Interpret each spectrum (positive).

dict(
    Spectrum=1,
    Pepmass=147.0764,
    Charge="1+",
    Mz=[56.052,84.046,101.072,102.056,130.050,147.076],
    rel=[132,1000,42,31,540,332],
    label=["","","","","C5H8NO3+","precursor"]
)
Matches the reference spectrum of Glutamine. Formula C5H10N2O3, ion [M+H]+, structure N=C(O)CCC(N)C(=O)O. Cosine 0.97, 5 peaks. Elutes at 23 s.

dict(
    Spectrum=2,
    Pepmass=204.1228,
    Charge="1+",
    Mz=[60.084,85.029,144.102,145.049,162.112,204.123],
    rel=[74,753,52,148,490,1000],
    label=["","C4H5O2+","C7H14NO2+","C6H9O4+","","precursor"]
)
Formula C9H17NO4, ion [M+H]+. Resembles Acetylcarnitine (CC(=O)OC(CC(=O)[O-])C[N+](C)(C)C) but not peak for peak; possibly an isomer. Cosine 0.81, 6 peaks. Elutes at 23 s.

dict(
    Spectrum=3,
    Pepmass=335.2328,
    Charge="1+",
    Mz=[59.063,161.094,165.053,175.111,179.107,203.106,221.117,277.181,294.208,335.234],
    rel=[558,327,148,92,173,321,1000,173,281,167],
    label=["","","","C12H15O+","C11H15O2+","C13H15O2+","C13H17O3+","C17H25O3+","C17H28NO3+","precursor"]
)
Ion formula C19H31N2O3+; adduct and structure open. Another ion of the same compound would help confirm this. Elutes at 55 s.

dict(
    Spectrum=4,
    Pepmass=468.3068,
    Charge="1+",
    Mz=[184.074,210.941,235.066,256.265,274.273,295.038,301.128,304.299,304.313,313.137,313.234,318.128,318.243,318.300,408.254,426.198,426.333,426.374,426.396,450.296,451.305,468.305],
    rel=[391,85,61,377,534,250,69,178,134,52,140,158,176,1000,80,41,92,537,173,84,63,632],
    label=["C5H15NO4P+","","","C16H34NO+","C16H36NO2+","","","C21H38N+","","","","","C20H32NO2+","C18H40NO3+","","","","","","C22H45NO6P+","","precursor"]
)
[M+H]+ of LPC 14:0, C22H46NO7P (rule-based lipid annotation). Elutes at 66 s.

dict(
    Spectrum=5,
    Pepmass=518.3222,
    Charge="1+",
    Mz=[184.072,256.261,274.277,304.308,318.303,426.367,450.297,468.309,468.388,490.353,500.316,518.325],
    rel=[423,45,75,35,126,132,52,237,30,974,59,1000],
    label=["C9H12O4+•","","","","","","C22H45NO6P+","C22H47NO7P+","","","C26H47NO6P+","precursor"]
)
Lipid: LPC 18:3 (C26H48NO7P, [M+H]+). Elutes at 66 s.

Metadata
Source: Rattus norvegicus
Study design: Rats received bilateral rotator cuff tears of the supraspinatus muscle. Muscle lipidomes were profiled at 0, 10, 30 and 60 days after surgery to follow changes over time.
Preparation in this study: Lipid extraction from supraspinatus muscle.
Time: 0 days after surgery
Setting: right shoulder
Material: supraspinatus muscle
Health: rotator cuff tear
Dataset: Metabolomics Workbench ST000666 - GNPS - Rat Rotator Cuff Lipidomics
Keywords: Metabolomics Workbench, ST000666, MS analysis
MassIVE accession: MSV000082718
